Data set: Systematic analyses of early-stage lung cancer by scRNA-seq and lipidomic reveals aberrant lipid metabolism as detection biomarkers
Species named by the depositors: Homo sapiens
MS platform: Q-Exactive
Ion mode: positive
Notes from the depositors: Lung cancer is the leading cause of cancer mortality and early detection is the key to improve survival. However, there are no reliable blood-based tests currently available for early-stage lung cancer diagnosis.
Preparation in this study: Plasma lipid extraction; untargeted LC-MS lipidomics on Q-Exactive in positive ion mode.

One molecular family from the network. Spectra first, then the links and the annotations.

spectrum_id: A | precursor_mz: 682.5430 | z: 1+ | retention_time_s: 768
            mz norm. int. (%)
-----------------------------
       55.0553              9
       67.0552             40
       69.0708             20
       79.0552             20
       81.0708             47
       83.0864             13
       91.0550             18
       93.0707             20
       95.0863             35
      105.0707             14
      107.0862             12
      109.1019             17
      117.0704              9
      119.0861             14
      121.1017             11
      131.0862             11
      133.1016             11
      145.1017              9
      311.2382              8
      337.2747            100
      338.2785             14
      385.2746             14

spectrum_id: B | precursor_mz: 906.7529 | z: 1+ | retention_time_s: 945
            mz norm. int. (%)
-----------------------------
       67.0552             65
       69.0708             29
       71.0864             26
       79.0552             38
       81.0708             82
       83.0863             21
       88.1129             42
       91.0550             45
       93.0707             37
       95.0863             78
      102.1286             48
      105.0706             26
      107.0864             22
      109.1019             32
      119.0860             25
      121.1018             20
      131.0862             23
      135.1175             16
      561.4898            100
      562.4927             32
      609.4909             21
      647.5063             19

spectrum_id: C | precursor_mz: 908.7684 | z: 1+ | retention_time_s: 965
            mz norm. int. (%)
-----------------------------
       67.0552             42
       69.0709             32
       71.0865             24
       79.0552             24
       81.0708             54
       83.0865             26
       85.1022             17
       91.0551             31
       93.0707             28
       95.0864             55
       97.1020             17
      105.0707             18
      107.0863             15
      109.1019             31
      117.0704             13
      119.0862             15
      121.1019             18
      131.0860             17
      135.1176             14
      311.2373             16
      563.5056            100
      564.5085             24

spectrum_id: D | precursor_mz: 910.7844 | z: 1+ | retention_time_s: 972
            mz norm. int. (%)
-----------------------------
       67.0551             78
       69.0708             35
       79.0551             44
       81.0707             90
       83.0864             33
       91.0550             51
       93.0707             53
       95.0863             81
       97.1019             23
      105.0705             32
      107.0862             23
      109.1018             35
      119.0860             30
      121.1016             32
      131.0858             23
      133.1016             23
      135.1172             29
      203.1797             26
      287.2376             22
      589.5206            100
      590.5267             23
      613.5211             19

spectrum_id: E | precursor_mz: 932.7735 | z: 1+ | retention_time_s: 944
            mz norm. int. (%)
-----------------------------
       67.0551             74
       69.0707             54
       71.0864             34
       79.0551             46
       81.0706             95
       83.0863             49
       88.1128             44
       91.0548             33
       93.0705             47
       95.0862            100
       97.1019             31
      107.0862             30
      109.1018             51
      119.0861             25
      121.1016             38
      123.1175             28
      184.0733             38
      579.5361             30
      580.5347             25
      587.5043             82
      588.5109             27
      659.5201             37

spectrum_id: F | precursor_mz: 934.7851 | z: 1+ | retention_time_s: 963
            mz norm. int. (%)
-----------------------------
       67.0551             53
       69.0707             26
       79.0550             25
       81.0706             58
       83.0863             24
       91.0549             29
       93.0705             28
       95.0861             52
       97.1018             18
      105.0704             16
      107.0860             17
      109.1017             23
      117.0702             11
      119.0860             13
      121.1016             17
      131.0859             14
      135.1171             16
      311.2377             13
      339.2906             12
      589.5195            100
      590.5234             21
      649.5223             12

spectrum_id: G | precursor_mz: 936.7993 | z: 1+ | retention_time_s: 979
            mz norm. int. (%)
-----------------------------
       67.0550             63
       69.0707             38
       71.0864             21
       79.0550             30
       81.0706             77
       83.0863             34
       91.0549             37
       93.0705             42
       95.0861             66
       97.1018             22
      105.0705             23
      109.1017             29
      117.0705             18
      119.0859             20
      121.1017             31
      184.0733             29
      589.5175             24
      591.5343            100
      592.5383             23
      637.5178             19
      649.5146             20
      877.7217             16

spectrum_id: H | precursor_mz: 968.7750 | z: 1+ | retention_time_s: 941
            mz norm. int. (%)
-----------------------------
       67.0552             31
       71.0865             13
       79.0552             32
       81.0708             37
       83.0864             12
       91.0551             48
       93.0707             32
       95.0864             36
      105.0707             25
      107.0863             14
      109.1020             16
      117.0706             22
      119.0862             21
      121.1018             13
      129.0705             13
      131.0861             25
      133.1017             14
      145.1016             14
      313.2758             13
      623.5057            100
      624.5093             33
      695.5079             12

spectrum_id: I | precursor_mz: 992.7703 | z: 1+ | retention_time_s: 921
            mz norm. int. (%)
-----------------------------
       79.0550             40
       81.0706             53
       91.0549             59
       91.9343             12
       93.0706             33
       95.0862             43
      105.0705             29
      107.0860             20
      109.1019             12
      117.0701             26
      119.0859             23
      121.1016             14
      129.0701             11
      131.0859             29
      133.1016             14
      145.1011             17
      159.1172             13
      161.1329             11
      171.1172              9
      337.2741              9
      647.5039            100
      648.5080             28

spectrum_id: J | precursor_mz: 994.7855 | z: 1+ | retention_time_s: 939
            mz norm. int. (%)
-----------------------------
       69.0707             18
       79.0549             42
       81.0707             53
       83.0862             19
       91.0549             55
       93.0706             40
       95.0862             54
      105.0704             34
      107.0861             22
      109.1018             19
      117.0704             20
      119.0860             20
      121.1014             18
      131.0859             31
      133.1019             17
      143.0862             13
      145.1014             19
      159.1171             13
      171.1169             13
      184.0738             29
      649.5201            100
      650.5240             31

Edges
C to F: +26.0167, +C2H2
C to H: +60.0066, +C5
B to C: +2.0156, +H2
C to G: +28.0308, +C2H4
C to E: +24.0051, +C2
D to F: +24.0007, +C2
A to F: +252.2421, +C17H32O
H to J: +26.0104, +C2H2
H to I: +23.9953, +C2

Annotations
C: Lipid: TG 55:7 (C58H98O6, [M+NH4]+).
F: The ion is C60H104NO6+. Class: Glycerolipids.
H: Lipid: TG 60:12 (C63H98O6, [M+NH4]+).
B: The ion is C58H100NO6+. Class: Glycerolipids.
G: The ion is C60H106NO6+. Class: Glycerolipids.
E: Level 4: C60H102NO6+.
D: Likely formula C58H100O6 ([M+NH4]+, ion C58H104NO6+). Class: Glycerolipids.
A: diacylglycerol; DG 18:2_22:6; C43H68O5; [M+NH4]+.
J: [M+NH4]+ of TG 62:13, C65H100O6 (rule-based lipid annotation).
I: [M+NH4]+ of TG 62:14, C65H98O6 (rule-based lipid annotation).
